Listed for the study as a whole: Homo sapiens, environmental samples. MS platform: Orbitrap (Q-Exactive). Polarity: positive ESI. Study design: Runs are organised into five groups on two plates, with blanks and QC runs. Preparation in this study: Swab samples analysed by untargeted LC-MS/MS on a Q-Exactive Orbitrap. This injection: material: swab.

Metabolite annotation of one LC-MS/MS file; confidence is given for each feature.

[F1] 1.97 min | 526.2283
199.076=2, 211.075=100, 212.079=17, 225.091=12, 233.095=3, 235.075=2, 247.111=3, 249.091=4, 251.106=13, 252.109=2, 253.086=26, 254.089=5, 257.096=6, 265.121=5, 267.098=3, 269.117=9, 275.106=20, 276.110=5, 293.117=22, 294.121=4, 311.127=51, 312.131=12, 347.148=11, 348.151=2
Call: C25H36NO11+; most likely C25H32O11 as [M+NH4]+. No structure assigned. Likely class: Diarylheptanoids. (p = 0.99).
Fragment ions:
347.148 C19H23O6+ (C6H13NO5 lost)
269.117 C17H17O3+
257.096 C19H13O+
253.086 C16H13O3+
225.091 C15H13O2+
211.075 C14H11O2+

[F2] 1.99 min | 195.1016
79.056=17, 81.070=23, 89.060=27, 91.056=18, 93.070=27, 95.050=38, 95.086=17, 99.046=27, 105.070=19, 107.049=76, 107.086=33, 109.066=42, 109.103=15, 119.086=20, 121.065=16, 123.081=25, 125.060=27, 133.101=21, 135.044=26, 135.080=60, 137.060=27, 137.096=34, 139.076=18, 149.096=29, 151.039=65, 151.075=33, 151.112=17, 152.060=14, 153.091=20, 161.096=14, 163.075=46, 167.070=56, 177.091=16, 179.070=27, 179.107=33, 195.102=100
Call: Composition C11H15O3+; not identified further. (p = 1.00).
Fragment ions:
195.102 C11H15O3+ precursor
179.070 C10H11O3+ (CH4 lost)
177.091 C11H13O2+ (H2O lost)
167.070 C9H11O3+ (C2H4 lost)
163.075 C10H11O2+ (CH4O lost)
153.091 C9H13O2+ (C2H2O lost)
151.112 C10H15O+ (CO2 lost)
151.075 C9H11O2+ (C2H4O lost)
151.039 C8H7O3+ (C3H8 lost)
149.096 C10H13O+ (CH2O2 lost)
139.076 C8H11O2+ (C3H4O lost)
137.096 C9H13O+ (C2H2O2 lost)
137.060 C8H9O2+ (C3H6O lost)
135.044 C8H7O2+ (C3H8O lost)
133.101 C10H13+ (CH2O3 lost)
125.060 C7H9O2+ (C4H6O lost)
121.065 C8H9O+ (C3H6O2 lost)
119.086 C9H11+ (C2H4O3 lost)
107.086 C8H11+ (C3H4O3 lost)
107.049 C7H7O+ (C4H8O2 lost)
105.070 C8H9+ (C3H6O3 lost)
95.086 C7H11+ (C4H4O3 lost)
95.050 C6H7O+ (C5H8O2 lost)
93.070 C7H9+ (C4H6O3 lost)
81.070 C6H9+ (C5H6O3 lost)

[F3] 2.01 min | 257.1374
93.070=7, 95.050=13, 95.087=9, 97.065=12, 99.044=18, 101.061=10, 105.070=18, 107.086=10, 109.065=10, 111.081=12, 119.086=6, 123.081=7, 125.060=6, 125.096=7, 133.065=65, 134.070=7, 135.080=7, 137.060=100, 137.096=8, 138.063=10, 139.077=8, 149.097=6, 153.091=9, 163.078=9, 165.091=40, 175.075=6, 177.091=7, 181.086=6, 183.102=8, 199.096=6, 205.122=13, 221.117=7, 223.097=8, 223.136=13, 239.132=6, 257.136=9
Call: C13H21O5+; most likely C13H20O5 as [M+H]+. No structure assigned. (p = 0.98).
Chance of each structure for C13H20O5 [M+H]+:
2-[4-(3-Hydroxypropyl)-2-methoxyphenoxy]-1,3-propanediol, COc1cc(CCCO)ccc1OC(CO)CO (18%)
something else (82%)
Fragment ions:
257.136 C13H21O5+ precursor
223.097 C12H15O4+ (CH6O lost)
221.117 C13H17O3+ (2 H2O lost)
199.096 C10H15O4+ (C3H6O lost)
183.102 C10H15O3+ (C3H6O2 lost)
181.086 C10H13O3+ (C3H8O2 lost)
177.091 C11H13O2+ (C2H8O3 lost)
175.075 C11H11O2+ (C2H10O3 lost)
165.091 C10H13O2+ (C3H8O3 lost)
153.091 C9H13O2+ (C4H8O3 lost)
149.097 C10H13O+ (C3H8O4 lost)
137.096 C9H13O+ (C4H8O4 lost)
137.060 C8H9O2+ (C5H12O3 lost)
133.065 C9H9O+ (C4H12O4 lost)
125.060 C7H9O2+ (C6H12O3 lost)
119.086 C9H11+ (C4H10O5 lost)
111.081 C7H11O+ (C6H10O4 lost)
109.065 C7H9O+ (C6H12O4 lost)
107.086 C8H11+ (C5H10O5 lost)
105.070 C8H9+ (C5H12O5 lost)
99.044 C5H7O2+ (C8H14O3 lost)
97.065 C6H9O+ (C7H12O4 lost)
95.050 C6H7O+ (C7H14O4 lost)
93.070 C7H9+ (C6H12O5 lost)
